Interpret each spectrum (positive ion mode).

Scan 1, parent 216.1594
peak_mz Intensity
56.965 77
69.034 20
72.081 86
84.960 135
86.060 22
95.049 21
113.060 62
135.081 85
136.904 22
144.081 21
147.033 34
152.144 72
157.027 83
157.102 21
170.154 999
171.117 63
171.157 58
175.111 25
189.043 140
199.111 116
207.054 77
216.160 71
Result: Ion C11H22NO3+, likely [M+H]+ of C11H21NO3; structure open. Estimated probability 0.96. Eluted at 1.6 min.
Peak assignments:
216.160: C11H22NO3+ (precursor)
170.154: C10H20NO+ (CH2O2 lost)
152.144: C10H18N+ (CH2O2 + H2O lost)
135.081: C9H11O+ (C2H11NO2 lost)
113.060: C6H9O2+
72.081: C4H10N+

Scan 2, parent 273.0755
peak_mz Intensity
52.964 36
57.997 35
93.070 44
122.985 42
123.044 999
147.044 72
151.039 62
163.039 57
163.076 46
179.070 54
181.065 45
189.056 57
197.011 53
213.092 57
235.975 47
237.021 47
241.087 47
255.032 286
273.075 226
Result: The ion is C15H13O5+. Estimated probability 1.00. Eluted at 1.5 min.
Peak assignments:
273.075: C15H13O5+ (precursor)
189.056: C11H9O3+ (C4H4O2 lost)
181.065: C13H9O+ (C2H4O4 lost)
163.039: C9H7O3+
151.039: C8H7O3+
147.044: C9H7O2+
123.044: C7H7O2+
93.070: C7H9+

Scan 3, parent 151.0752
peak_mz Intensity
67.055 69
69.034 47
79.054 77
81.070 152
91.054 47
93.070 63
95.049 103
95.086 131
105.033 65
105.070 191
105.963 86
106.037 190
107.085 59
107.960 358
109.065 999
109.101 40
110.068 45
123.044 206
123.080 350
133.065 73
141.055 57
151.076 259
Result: The ion is C9H11O2+. Estimated probability 1.00. Eluted at 1.6 min.
Peak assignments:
151.076: C9H11O2+ (precursor)
133.065: C9H9O+ (H2O lost)
123.080: C8H11O+ (CO lost)
123.044: C7H7O2+ (C2H4 lost)
109.065: C7H9O+ (C2H2O lost)
107.085: C8H11+ (CO2 lost)
105.070: C8H9+ (CH2O2 lost)
105.033: C7H5O+ (C2H6O lost)
95.086: C7H11+ (C2O2 lost)
95.049: C6H7O+ (C3H4O lost)
93.070: C7H9+ (C2H2O2 lost)
91.054: C7H7+ (C2H4O2 lost)
81.070: C6H9+ (C3H2O2 lost)
79.054: C6H7+ (C3H4O2 lost)
69.034: C4H5O+ (C5H6O lost)
67.055: C5H7+ (C4H4O2 lost)

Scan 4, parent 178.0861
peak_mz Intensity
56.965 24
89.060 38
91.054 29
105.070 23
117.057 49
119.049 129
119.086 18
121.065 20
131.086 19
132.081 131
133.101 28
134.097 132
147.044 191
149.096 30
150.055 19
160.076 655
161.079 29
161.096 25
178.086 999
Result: Ion C10H12NO2+, likely [M+H]+ of C10H11NO2; structure open. Estimated probability 0.88. Eluted at 1.7 min.
Peak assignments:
178.086: C10H12NO2+ (precursor)
160.076: C10H10NO+ (H2O lost)
147.044: C9H7O2+ (CH5N lost)
134.097: C9H12N+ (CO2 lost)
132.081: C9H10N+ (CH2O2 lost)
119.049: C8H7O+ (C2H5NO lost)
91.054: C7H7+ (C3H5NO2 lost)
Ranked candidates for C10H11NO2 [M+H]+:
0.06 CN1CC23CC1C=CC2=CC(=O)O3
0.06 3-(methylaminomethyl)-3H-2-benzofuran-1-one, CNCC1OC(=O)c2ccccc21
0.88 something else

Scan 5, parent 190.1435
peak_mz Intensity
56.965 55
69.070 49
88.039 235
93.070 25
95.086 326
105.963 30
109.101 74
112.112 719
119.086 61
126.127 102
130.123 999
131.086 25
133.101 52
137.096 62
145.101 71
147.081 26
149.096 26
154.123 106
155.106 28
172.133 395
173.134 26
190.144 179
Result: Ion C9H20NO3+, likely [M+H]+ of C9H19NO3; structure open. Estimated probability 0.98. Eluted at 1.8 min.
Peak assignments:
190.144: C9H20NO3+ (precursor)
172.133: C9H18NO2+ (H2O lost)
154.123: C9H16NO+ (2 H2O lost)
137.096: C9H13O+ (2 H2O + NH3 lost)
130.123: C7H16NO+ (C2H4O2 lost)
126.127: C8H16N+ (CH2O2 + H2O lost)
119.086: C9H11+ (H9NO3 lost)
112.112: C7H14N+ (C2H6O3 lost)
109.101: C8H13+ (CH7NO3 lost)
95.086: C7H11+ (C2H9NO3 lost)
88.039: C3H6NO2+
69.070: C5H9+
Ranked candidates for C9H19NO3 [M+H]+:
0.19 CCCCCC(O)C(N)CC(=O)O (in silico)
0.03 CCCCC(O)CC(N)CC(=O)O (in silico)
0.78 something else

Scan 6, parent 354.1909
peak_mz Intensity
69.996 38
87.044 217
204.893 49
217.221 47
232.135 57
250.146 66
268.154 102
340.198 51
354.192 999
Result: Unknown. Eluted at 1.5 min.

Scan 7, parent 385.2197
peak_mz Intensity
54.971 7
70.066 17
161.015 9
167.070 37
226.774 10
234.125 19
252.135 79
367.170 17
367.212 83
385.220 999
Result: Unassigned. Eluted at 2.1 min.

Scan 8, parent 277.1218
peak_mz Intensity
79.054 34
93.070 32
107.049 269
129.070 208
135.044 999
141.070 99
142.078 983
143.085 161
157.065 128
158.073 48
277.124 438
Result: The ion is C19H17O2+. Estimated probability 0.99. Eluted at 1.7 min.
Peak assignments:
277.124: C19H17O2+ (precursor)
157.065: C11H9O+
143.085: C11H11+
142.078: C11H10+•
141.070: C11H9+
135.044: C8H7O2+
129.070: C10H9+
107.049: C7H7O+

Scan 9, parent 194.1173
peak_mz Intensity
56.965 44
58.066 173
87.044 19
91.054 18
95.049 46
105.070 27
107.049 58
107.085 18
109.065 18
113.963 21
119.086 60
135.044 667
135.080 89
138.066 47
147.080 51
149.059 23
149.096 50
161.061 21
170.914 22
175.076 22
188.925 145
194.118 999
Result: The ion is C11H16NO2+. Estimated probability 0.99. Eluted at 1.6 min.
Peak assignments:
194.118: C11H16NO2+ (precursor)
149.096: C10H13O+ (CH3NO lost)
147.080: C10H11O+ (CH5NO lost)
135.080: C9H11O+ (C2H5NO lost)
135.044: C8H7O2+ (C3H9N lost)
119.086: C9H11+ (C2H5NO2 lost)
107.049: C7H7O+ (C4H9NO lost)
95.049: C6H7O+ (C5H9NO lost)

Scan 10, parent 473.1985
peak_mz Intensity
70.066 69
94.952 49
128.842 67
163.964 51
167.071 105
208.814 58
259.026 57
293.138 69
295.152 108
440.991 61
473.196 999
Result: No annotation. Eluted at 2.1 min.

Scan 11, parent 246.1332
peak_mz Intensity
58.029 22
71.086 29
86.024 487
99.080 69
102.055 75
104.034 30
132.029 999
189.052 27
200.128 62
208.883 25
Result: Ion C11H20NO5+, likely [M+H]+ of C11H19NO5; structure open. Class: Carboxylic acids and derivatives. Estimated probability 0.98. Eluted at 1.8 min.
Peak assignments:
200.128: C10H18NO3+ (CH2O2 lost)
132.029: C4H6NO4+
102.055: C4H8NO2+
99.080: C6H11O+
86.024: C3H4NO2+
Ranked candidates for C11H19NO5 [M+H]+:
0.20 CCCCCC(=O)CC(NCC(=O)O)C(=O)O (in silico)
0.80 something else

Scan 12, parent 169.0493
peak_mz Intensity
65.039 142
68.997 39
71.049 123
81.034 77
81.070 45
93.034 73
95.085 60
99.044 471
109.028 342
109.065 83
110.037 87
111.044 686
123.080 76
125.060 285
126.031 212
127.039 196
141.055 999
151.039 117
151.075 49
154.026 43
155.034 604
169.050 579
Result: The ion is C8H9O4+. Estimated probability 1.00. Eluted at 2.0 min.
Peak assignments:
169.050: C8H9O4+ (precursor)
155.034: C7H7O4+ (CH2 lost)
151.039: C8H7O3+ (H2O lost)
141.055: C7H9O3+ (CO lost)
127.039: C6H7O3+ (C2H2O lost)
126.031: C6H6O3+•
125.060: C7H9O2+ (CO2 lost)
111.044: C6H7O2+ (C2H2O2 lost)
109.028: C6H5O2+ (C2H4O2 lost)
99.044: C5H7O2+ (C3H2O2 lost)
93.034: C6H5O+ (C2H4O3 lost)
81.070: C6H9+ (C2O4 lost)
81.034: C5H5O+ (C3H4O3 lost)
71.049: C4H7O+ (C4H2O3 lost)
65.039: C5H5+

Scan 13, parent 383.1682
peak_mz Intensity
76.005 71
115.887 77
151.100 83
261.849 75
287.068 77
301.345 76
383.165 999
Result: Not annotated. Eluted at 1.8 min.

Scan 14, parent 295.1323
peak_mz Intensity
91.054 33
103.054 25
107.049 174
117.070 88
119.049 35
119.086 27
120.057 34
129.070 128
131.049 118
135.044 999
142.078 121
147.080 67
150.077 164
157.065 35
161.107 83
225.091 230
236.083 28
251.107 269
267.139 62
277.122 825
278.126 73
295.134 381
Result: The ion is C19H19O3+. Estimated probability 1.00. Eluted at 1.8 min.
Peak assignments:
295.134: C19H19O3+ (precursor)
277.122: C19H17O2+ (H2O lost)
267.139: C18H19O2+ (CO lost)
251.107: C17H15O2+ (C2H4O lost)
225.091: C15H13O2+ (C4H6O lost)
147.080: C10H11O+
142.078: C11H10+•
135.044: C8H7O2+
131.049: C9H7O+
129.070: C10H9+
117.070: C9H9+
107.049: C7H7O+

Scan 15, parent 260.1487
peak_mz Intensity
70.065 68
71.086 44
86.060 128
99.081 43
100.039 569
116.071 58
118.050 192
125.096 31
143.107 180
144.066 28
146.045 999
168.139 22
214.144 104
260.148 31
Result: Ion C12H22NO5+, likely [M+H]+ of C12H21NO5; structure open. Estimated probability 0.93. Eluted at 1.9 min.
Peak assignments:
260.148: C12H22NO5+ (precursor)
214.144: C11H20NO3+ (CH2O2 lost)
146.045: C5H8NO4+
143.107: C8H15O2+
118.050: C4H8NO3+
116.071: C5H10NO2+
100.039: C4H6NO2+
99.081: C6H11O+
86.060: C4H8NO+
71.086: C5H11+
70.065: C4H8N+

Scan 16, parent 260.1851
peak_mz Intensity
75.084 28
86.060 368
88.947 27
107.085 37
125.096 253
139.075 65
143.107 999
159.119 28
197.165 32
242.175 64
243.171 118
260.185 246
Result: The ion is C13H26NO4+. Estimated probability 0.99. Eluted at 1.8 min.
Peak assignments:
260.185: C13H26NO4+ (precursor)
242.175: C13H24NO3+ (H2O lost)
143.107: C8H15O2+
139.075: C8H11O2+
125.096: C8H13O+
86.060: C4H8NO+

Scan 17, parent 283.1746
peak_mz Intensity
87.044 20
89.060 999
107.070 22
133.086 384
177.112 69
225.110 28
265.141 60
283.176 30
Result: [M+H]+, C12H26O7, C(COCCO)OCCOCCOCCOCCO, Hexaethylene glycol [level 2]. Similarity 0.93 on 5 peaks. Eluted at 1.7 min.
Peak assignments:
283.176: C12H27O7+ (precursor)
177.112: C8H17O4+ (piece *CCOCCOCCOCCO)
133.086: C6H13O3+ (piece *CCOCCOCCO)
89.060: C4H9O2+ (piece *CCOCCO)
87.044: C4H7O2+

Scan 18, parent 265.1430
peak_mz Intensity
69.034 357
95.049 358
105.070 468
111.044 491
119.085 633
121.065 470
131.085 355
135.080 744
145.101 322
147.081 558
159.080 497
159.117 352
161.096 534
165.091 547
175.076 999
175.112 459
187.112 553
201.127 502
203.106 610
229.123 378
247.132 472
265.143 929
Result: The ion is C15H21O4+. Estimated probability 1.00. Eluted at 1.5 min.
Peak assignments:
265.143: C15H21O4+ (precursor)
229.123: C15H17O2+ (2 H2O lost)
203.106: C13H15O2+ (C2H6O2 lost)
201.127: C14H17O+ (CH2O2 + H2O lost)
187.112: C13H15O+ (C2H6O3 lost)
175.112: C12H15O+ (C3H6O3 lost)
175.076: C11H11O2+ (C4H10O2 lost)
165.091: C10H13O2+
161.096: C11H13O+
159.117: C12H15+
159.080: C11H11O+
147.081: C10H11O+
145.101: C11H13+
135.080: C9H11O+
131.085: C10H11+
121.065: C8H9O+
119.085: C9H11+
111.044: C6H7O2+
105.070: C8H9+
95.049: C6H7O+
69.034: C4H5O+

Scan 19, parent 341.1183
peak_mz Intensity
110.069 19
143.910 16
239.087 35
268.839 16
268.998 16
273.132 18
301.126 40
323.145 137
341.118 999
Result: No confident match or formula. Eluted at 1.8 min.

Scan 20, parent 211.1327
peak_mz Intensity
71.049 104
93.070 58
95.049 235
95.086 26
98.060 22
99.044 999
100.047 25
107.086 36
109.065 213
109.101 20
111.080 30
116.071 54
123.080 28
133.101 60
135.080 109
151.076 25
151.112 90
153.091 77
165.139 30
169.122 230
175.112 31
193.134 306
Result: The ion is C12H19O3+. Estimated probability 1.00. Eluted at 2.0 min.
Peak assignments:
169.122: C10H17O2+ (C2H2O lost)
153.091: C9H13O2+ (C3H6O lost)
151.112: C10H15O+ (C2H4O2 lost)
135.080: C9H11O+ (C3H8O2 lost)
133.101: C10H13+ (C2H6O3 lost)
109.065: C7H9O+
99.044: C5H7O2+
95.049: C6H7O+
93.070: C7H9+
71.049: C4H7O+

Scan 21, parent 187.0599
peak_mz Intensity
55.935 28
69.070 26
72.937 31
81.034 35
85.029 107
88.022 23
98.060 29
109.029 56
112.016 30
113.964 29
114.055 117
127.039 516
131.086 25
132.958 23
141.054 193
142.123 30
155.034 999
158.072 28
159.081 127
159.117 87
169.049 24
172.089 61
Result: Ion C8H11O5+, likely [M+H]+ of C8H10O5; structure open. Estimated probability 0.94. Eluted at 1.5 min.
Peak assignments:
155.034: C7H7O4+ (CH4O lost)
141.054: C7H9O3+ (CH2O2 lost)
127.039: C6H7O3+ (C2H4O2 lost)
109.029: C6H5O2+ (C2H6O3 lost)
85.029: C4H5O2+
Ranked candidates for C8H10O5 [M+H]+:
0.05 dimethyl (2Z,4E)-2-hydroxyhexa-2,4-dienedioate, COC(=O)C=CC=C(O)C(=O)OC
0.05 4R-Talactone B, COC(=O)CC1=C(O)C(=O)OC1C
0.90 something else

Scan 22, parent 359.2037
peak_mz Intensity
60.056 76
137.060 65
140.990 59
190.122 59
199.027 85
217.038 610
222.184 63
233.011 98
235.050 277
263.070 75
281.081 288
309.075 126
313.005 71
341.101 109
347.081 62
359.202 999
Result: Not annotated. Eluted at 1.8 min.

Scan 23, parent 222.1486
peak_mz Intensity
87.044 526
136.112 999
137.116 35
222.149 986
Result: The ion is C13H20NO2+. Estimated probability 0.99. Eluted at 2.0 min.
Peak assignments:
222.149: C13H20NO2+ (precursor)
136.112: C9H14N+ (C4H6O2 lost)
87.044: C4H7O2+

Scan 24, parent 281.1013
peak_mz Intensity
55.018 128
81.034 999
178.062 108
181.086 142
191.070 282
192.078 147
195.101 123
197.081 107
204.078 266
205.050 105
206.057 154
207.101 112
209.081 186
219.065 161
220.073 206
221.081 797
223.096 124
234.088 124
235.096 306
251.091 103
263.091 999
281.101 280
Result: The ion is C14H17O6+. Estimated probability 0.99. Eluted at 2.2 min.
Peak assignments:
281.101: C14H17O6+ (precursor)
263.091: C14H15O5+ (H2O lost)
251.091: C13H15O5+ (CH2O lost)
235.096: C13H15O4+ (CH2O2 lost)
234.088: C13H14O4+•
223.096: C12H15O4+ (C2H2O2 lost)
221.081: C12H13O4+ (C2H4O2 lost)
220.073: C12H12O4+•
219.065: C12H11O4+ (C2H6O2 lost)
209.081: C11H13O4+ (C3H4O2 lost)
207.101: C12H15O3+ (C2H2O3 lost)
206.057: C11H10O4+•
205.050: C11H9O4+ (C3H8O2 lost)
204.078: C12H12O3+•
197.081: C10H13O4+ (C4H4O2 lost)
195.101: C11H15O3+ (C3H2O3 lost)
192.078: C11H12O3+•
191.070: C11H11O3+ (C3H6O3 lost)
181.086: C10H13O3+
178.062: C10H10O3+•
81.034: C5H5O+
55.018: C3H3O+

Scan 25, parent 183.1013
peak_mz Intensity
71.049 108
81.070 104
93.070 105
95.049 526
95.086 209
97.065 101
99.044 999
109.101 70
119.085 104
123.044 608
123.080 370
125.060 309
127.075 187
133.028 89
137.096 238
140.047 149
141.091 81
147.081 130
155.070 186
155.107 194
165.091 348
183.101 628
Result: The ion is C10H15O3+. Estimated probability 0.97. Eluted at 1.9 min.
Peak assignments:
183.101: C10H15O3+ (precursor)
165.091: C10H13O2+ (H2O lost)
155.107: C9H15O2+ (CO lost)
155.070: C8H11O3+ (C2H4 lost)
147.081: C10H11O+ (2 H2O lost)
141.091: C8H13O2+ (C2H2O lost)
140.047: C7H8O3+•
137.096: C9H13O+ (CH2O2 lost)
127.075: C7H11O2+ (C3H4O lost)
125.060: C7H9O2+ (C3H6O lost)
123.080: C8H11O+ (C2H4O2 lost)
123.044: C7H7O2+ (C3H8O lost)
119.085: C9H11+ (CH2O2 + H2O lost)
109.101: C8H13+ (C2H2O3 lost)
99.044: C5H7O2+ (C5H8O lost)
97.065: C6H9O+ (C4H6O2 lost)
95.086: C7H11+ (C3H4O3 lost)
95.049: C6H7O+ (C4H8O2 lost)
93.070: C7H9+ (C3H6O3 lost)
81.070: C6H9+
71.049: C4H7O+

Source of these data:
Acquired on: Q Exactive
Study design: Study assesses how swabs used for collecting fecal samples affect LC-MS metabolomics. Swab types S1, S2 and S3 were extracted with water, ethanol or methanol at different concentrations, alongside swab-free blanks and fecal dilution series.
Method: C18 RP-UHPLC Q Exactive positive
Run type: blank
Data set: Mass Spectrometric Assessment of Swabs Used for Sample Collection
Keywords: Swab, metabolomics, GNPS, feces
